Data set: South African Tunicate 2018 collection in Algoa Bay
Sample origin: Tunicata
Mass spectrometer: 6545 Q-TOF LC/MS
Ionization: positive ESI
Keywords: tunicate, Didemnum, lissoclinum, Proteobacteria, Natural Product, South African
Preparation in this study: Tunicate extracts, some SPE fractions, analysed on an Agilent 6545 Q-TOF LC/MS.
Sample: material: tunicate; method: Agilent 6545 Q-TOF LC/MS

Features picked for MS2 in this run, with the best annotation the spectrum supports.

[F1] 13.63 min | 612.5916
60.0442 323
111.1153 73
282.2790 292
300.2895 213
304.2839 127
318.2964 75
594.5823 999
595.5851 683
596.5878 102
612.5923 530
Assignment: Peaks explained: 594.5823 C38H76NO3+, 282.2790 C18H36NO+, 60.0442 C2H6NO+. C38H78NO4+; most likely C38H77NO4 as [M+H]+. No structure assigned. Class: Sphingolipids.

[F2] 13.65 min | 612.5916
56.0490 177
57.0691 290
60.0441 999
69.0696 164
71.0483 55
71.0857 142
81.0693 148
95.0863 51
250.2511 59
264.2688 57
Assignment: Peaks explained: 81.0693 C6H9+, 71.0857 C5H11+, 69.0696 C5H9+, 60.0441 C2H6NO+, 57.0691 C4H9+, 56.0490 C3H6N+. [M+H]+ of Cer 38:0;O3, C38H77NO4.

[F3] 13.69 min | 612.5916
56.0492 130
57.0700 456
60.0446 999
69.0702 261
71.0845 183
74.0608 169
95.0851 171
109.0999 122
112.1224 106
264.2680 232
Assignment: [M+H]+ of Cer 38:0;O3, C38H77NO4.

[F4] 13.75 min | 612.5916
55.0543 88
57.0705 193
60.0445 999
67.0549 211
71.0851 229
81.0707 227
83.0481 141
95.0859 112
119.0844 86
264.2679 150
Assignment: Assigned ions: 264.2679 C18H34N+, 81.0707 C6H9+, 71.0851 C5H11+, 67.0549 C5H7+, 60.0445 C2H6NO+, 57.0705 C4H9+. [M+H]+ of Cer 38:0;O3, C38H77NO4.

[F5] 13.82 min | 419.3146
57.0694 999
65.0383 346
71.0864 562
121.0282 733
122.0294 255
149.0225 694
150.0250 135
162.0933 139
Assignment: Assigned ions: 149.0225 C8H5O3+, 121.0282 C7H5O2+, 57.0694 C4H9+. Diisononyl phthalate, C26H42O4, [M+H]+, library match (level 2). SMILES CC(C)CCCCCCOC(=O)c1ccccc1C(=O)OCCCCCCC(C)C A positional isomer or stereoisomer could give the same spectrum. (Benzenoids / Benzene and substituted derivatives)

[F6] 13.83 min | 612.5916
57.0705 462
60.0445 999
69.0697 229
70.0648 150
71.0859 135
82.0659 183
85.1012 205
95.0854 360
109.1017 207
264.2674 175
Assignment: Assigned ions: 60.0445 C2H6NO+, 57.0705 C4H9+. [M+H]+ of Cer 38:0;O3, C38H77NO4.

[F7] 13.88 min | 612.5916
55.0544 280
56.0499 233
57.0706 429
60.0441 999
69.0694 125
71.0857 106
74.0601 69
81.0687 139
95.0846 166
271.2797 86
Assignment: Fragments: 60.0441 C2H6NO+, 57.0706 C4H9+. [M+H]+ of Cer 38:0;O3, C38H77NO4.

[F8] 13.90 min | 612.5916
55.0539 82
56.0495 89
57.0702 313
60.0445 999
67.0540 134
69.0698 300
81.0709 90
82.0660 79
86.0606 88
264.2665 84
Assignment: Peaks explained: 60.0445 C2H6NO+, 57.0702 C4H9+. [M+H]+ of Cer 38:0;O3, C38H77NO4.

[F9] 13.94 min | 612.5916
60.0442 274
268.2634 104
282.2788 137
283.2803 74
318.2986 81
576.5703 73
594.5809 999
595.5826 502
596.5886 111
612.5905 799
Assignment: Fragment formulas: 594.5809 C38H76NO3+, 60.0442 C2H6NO+. C38H78NO4+; most likely C38H77NO4 as [M+H]+. No structure assigned. Class: Sphingolipids.

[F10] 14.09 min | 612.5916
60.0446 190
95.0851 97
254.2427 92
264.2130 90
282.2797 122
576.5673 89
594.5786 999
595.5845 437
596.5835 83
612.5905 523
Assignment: Fragment formulas: 594.5786 C38H76NO3+, 282.2797 C18H36NO+, 95.0851 C7H11+, 60.0446 C2H6NO+. C38H78NO4+; most likely C38H77NO4 as [M+H]+. No structure assigned. Class: Sphingolipids.

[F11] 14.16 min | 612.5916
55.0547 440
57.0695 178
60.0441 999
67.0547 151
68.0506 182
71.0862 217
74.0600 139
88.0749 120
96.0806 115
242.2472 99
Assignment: Assigned ions: 71.0862 C5H11+, 60.0441 C2H6NO+, 57.0695 C4H9+, 55.0547 C4H7+. [M+H]+ of Cer 38:0;O3, C38H77NO4.

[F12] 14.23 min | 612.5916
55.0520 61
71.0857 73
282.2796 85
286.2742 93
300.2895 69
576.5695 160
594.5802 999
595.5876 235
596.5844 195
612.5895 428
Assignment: Main product ions: 594.5802 C38H76NO3+, 576.5695 C38H74NO2+, 300.2895 C18H38NO2+, 286.2742 C17H36NO2+, 282.2796 C18H36NO+, 71.0857 C5H11+. C38H78NO4+; most likely C38H77NO4 as [M+H]+. No structure assigned. Class: Sphingolipids.

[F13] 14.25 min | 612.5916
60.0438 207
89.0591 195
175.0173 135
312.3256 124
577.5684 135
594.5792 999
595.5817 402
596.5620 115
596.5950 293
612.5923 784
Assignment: Fragments: 594.5792 C38H76NO3+, 312.3256 C20H42NO+, 60.0438 C2H6NO+. C38H78NO4+; most likely C38H77NO4 as [M+H]+. No structure assigned. Class: Sphingolipids.

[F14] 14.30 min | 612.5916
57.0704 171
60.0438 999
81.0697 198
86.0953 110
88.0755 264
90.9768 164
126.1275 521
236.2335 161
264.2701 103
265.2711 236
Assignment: Fragment formulas: 126.1275 C8H16N+, 60.0438 C2H6NO+. C38H78NO4+; most likely C38H77NO4 as [M+H]+. No structure assigned. Class: Sphingolipids.
Possible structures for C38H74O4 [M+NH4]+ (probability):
  Glycol distearate, CCCCCCCCCCCCCCCCCC(=O)OCCOC(=O)CCCCCCCCCCCCCCCCC: 0.17
  something else: 0.83

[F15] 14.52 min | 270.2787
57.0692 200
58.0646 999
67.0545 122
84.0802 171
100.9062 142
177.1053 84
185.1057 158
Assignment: Fragments: 84.0802 C5H10N+, 67.0545 C5H7+, 58.0646 C3H8N+, 57.0692 C4H9+. Ion formula C17H36NO+; adduct and structure open.

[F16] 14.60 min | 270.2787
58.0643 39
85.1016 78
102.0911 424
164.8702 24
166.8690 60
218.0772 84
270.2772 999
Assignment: Fragment formulas: 102.0911 C5H12NO+, 85.1016 C6H13+, 58.0643 C3H8N+. C17H36NO+; most likely C17H35NO as [M+H]+. No structure assigned.
Possible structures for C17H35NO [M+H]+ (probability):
  4-tridecylmorpholine, CCCCCCCCCCCCCN1CCOCC1: 0.43
  something else: 0.57
